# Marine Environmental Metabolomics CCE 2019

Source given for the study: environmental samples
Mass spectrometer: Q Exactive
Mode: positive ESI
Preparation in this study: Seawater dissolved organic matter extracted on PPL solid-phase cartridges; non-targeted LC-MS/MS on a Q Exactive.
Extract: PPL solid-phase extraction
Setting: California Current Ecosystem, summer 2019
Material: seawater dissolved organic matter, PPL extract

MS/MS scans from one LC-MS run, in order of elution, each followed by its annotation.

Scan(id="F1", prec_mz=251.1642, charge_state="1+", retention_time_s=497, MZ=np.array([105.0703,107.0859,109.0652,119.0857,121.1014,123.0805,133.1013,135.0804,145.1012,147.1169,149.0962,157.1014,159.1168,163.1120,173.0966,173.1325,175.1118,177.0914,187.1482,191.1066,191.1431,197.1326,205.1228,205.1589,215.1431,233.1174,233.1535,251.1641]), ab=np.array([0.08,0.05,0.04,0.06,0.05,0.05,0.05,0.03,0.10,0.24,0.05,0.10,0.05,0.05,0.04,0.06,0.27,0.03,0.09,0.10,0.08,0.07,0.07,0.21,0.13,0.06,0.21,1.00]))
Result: C15H23O3+; most likely C15H22O3 as [M+H]+. No structure assigned. Estimated probability 0.91.
Peak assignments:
m/z 251.1641 C15H23O3+ precursor
m/z 233.1535 C15H21O2+ (H2O lost)
m/z 215.1431 C15H19O+ (2 H2O lost)
m/z 205.1589 C14H21O+ (CH2O2 lost)
m/z 205.1228 C13H17O2+ (C2H6O lost)
m/z 197.1326 C15H17+ (3 H2O lost)
m/z 191.1431 C13H19O+ (C2H4O2 lost)
m/z 191.1066 C12H15O2+ (C3H8O lost)
m/z 187.1482 C14H19+ (CH2O2 + H2O lost)
m/z 177.0914 C11H13O2+ (C4H10O lost)
m/z 175.1118 C12H15O+ (C3H8O2 lost)
m/z 173.1325 C13H17+ (C2H6O3 lost)
m/z 173.0966 C12H13O+ (C3H10O2 lost)
m/z 163.1120 C11H15O+ (C4H8O2 lost)
m/z 149.0962 C10H13O+
m/z 147.1169 C11H15+
m/z 135.0804 C9H11O+
m/z 123.0805 C8H11O+
m/z 121.1014 C9H13+
m/z 119.0857 C9H11+
m/z 109.0652 C7H9O+
m/z 107.0859 C8H11+
m/z 105.0703 C8H9+

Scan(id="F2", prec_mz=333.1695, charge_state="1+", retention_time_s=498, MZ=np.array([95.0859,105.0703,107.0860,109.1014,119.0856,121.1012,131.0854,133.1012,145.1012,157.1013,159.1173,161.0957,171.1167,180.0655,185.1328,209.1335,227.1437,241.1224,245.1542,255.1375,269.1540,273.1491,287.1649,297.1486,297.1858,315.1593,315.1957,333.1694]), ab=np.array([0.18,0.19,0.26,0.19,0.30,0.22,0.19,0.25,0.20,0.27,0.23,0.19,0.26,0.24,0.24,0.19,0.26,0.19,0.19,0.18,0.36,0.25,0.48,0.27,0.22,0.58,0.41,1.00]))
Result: The ion is C19H25O5+. Estimated probability 1.00.
Peak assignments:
m/z 333.1694 C19H25O5+ precursor
m/z 315.1593 C19H23O4+ (H2O lost)
m/z 297.1486 C19H21O3+ (2 H2O lost)
m/z 287.1649 C18H23O3+ (CH2O2 lost)
m/z 273.1491 C17H21O3+ (C2H4O2 lost)
m/z 269.1540 C18H21O2+ (CH2O2 + H2O lost)
m/z 245.1542 C16H21O2+ (C3H4O3 lost)
m/z 241.1224 C16H17O2+ (C3H8O3 lost)
m/z 227.1437 C16H19O+
m/z 209.1335 C16H17+
m/z 185.1328 C14H17+
m/z 171.1167 C13H15+
m/z 161.0957 C11H13O+
m/z 131.0854 C10H11+
m/z 121.1012 C9H13+
m/z 119.0856 C9H11+
m/z 109.1014 C8H13+
m/z 107.0860 C8H11+
m/z 105.0703 C8H9+
m/z 95.0859 C7H11+

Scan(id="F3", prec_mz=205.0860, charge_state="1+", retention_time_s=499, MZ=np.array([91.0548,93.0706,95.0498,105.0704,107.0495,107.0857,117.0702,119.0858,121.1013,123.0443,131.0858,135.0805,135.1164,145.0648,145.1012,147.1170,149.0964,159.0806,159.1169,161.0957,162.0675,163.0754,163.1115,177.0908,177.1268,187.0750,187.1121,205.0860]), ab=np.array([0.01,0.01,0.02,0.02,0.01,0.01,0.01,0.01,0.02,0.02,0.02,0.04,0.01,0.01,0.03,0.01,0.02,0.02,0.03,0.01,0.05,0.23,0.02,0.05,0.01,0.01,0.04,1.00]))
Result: The ion is C12H13O3+. Estimated probability 1.00.
Peak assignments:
m/z 205.0860 C12H13O3+ precursor
m/z 187.0750 C12H11O2+ (H2O lost)
m/z 177.0908 C11H13O2+ (CO lost)
m/z 163.0754 C10H11O2+ (C2H2O lost)
m/z 162.0675 C10H10O2+•
m/z 161.0957 C11H13O+ (CO2 lost)
m/z 159.0806 C11H11O+ (CH2O2 lost)
m/z 149.0964 C10H13O+ (C2O2 lost)
m/z 145.0648 C10H9O+ (C2H4O2 lost)
m/z 135.0805 C9H11O+ (C3H2O2 lost)
m/z 131.0858 C10H11+ (C2H2O3 lost)
m/z 123.0443 C7H7O2+ (C5H6O lost)
m/z 121.1013 C9H13+ (C3O3 lost)
m/z 119.0858 C9H11+ (C3H2O3 lost)
m/z 117.0702 C9H9+ (C3H4O3 lost)
m/z 107.0857 C8H11+ (C4H2O3 lost)
m/z 107.0495 C7H7O+ (C5H6O2 lost)
m/z 105.0704 C8H9+
m/z 95.0498 C6H7O+
m/z 93.0706 C7H9+
m/z 91.0548 C7H7+

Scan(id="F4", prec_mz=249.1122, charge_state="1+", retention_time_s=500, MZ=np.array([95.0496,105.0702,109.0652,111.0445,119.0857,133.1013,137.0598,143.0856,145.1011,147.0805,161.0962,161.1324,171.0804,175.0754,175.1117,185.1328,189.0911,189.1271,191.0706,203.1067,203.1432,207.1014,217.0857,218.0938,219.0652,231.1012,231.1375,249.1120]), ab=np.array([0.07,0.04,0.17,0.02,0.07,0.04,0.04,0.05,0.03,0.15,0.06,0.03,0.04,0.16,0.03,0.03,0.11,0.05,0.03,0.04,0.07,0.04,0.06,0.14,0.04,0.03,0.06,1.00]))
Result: The ion is C14H17O4+. Estimated probability 1.00.
Peak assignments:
m/z 249.1120 C14H17O4+ precursor
m/z 219.0652 C12H11O4+ (C2H6 lost)
m/z 218.0938 C13H14O3+•
m/z 217.0857 C13H13O3+ (CH4O lost)
m/z 207.1014 C12H15O3+ (C2H2O lost)
m/z 203.1067 C13H15O2+ (CH2O2 lost)
m/z 191.0706 C11H11O3+ (C3H6O lost)
m/z 189.0911 C12H13O2+ (C2H4O2 lost)
m/z 175.1117 C12H15O+ (C2H2O3 lost)
m/z 175.0754 C11H11O2+ (C3H6O2 lost)
m/z 171.0804 C12H11O+ (C2H6O3 lost)
m/z 161.1324 C12H17+ (C2O4 lost)
m/z 161.0962 C11H13O+ (C3H4O3 lost)
m/z 147.0805 C10H11O+
m/z 143.0856 C11H11+
m/z 137.0598 C8H9O2+
m/z 119.0857 C9H11+
m/z 111.0445 C6H7O2+
m/z 109.0652 C7H9O+
m/z 105.0702 C8H9+
m/z 95.0496 C6H7O+

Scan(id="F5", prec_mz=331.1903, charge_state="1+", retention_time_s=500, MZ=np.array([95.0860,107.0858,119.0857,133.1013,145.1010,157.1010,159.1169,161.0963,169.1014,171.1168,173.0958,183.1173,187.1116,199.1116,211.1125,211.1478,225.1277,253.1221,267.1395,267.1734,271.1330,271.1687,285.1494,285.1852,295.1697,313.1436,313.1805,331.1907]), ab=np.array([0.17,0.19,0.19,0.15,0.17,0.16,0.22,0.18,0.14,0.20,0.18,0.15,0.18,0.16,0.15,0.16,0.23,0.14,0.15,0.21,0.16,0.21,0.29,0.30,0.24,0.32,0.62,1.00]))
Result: The ion is C20H27O4+. Estimated probability 1.00.
Peak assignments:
m/z 331.1907 C20H27O4+ precursor
m/z 313.1805 C20H25O3+ (H2O lost)
m/z 295.1697 C20H23O2+ (2 H2O lost)
m/z 285.1852 C19H25O2+ (CH2O2 lost)
m/z 285.1494 C18H21O3+ (C2H6O lost)
m/z 271.1330 C17H19O3+ (C3H8O lost)
m/z 267.1395 C18H19O2+ (C2H8O2 lost)
m/z 225.1277 C16H17O+
m/z 211.1125 C15H15O+
m/z 199.1116 C14H15O+
m/z 187.1116 C13H15O+
m/z 183.1173 C14H15+
m/z 173.0958 C12H13O+
m/z 171.1168 C13H15+
m/z 169.1014 C13H13+
m/z 161.0963 C11H13O+
m/z 119.0857 C9H11+
m/z 107.0858 C8H11+
m/z 95.0860 C7H11+
